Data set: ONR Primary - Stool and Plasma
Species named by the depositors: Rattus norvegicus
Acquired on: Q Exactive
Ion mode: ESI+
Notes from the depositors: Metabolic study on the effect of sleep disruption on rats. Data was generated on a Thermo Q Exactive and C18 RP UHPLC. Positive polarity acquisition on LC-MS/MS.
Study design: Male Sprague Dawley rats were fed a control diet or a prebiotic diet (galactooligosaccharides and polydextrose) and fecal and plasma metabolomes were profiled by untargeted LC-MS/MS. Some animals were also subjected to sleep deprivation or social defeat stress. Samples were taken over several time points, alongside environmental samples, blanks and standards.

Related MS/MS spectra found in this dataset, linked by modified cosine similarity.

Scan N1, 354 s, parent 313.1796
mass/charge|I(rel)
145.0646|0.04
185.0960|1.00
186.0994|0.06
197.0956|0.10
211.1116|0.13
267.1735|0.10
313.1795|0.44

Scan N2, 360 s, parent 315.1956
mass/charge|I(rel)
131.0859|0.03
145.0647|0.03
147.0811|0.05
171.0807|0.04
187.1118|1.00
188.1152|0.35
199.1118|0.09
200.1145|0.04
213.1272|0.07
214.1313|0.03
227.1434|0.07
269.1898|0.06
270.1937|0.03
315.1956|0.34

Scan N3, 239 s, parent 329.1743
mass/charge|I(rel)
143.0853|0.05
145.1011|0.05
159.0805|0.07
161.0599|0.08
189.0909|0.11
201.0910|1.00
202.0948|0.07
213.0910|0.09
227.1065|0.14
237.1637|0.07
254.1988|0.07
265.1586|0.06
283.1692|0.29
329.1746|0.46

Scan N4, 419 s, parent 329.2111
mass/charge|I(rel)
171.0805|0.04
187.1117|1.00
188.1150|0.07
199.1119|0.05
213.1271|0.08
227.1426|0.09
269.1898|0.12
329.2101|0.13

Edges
N1 to N2: +2.0161, +H2
N2 to N4: +14.0154, +CH2
N1 to N3: +15.9947, +O

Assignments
N2: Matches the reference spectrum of 1,4a-dimethyl-9-oxo-7-propan-2-yl-3,4,10,10a-tetrahydro-2H-phenanthrene-1-carboxylic acid. Formula C20H26O3, ion [M+H]+, structure CC(C)c1ccc2c(c1)C(=O)CC1C(C)(C(=O)O)CCCC21C.
N1: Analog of 1,4a-dimethyl-9-oxo-7-propan-2-yl-3,4,10,10a-tetrahydro-2H-phenanthrene-1-carboxylic acid (CC(C)c1ccc2c(c1)C(=O)CC1C(C)(C(=O)O)CCCC21C); mass difference -2.0157, -H2. Formula C20H24O3, [M+H]+. Probably two fewer hydrogens (one more ring or double bond); the site is not known. Treat the relationship as a lead only.
N4: The ion is C21H29O3+.
N3: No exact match. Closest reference: 1,4a-dimethyl-9-oxo-7-propan-2-yl-3,4,10,10a-tetrahydro-2H-phenanthrene-1-carboxylic acid, CC(C)c1ccc2c(c1)C(=O)CC1C(C)(C(=O)O)CCCC21C ([M+H]+ 315.1955), shifted by +13.9793 (+O -H2). So [M+H]+ of C20H24O4. The formula is firmer than the structure.
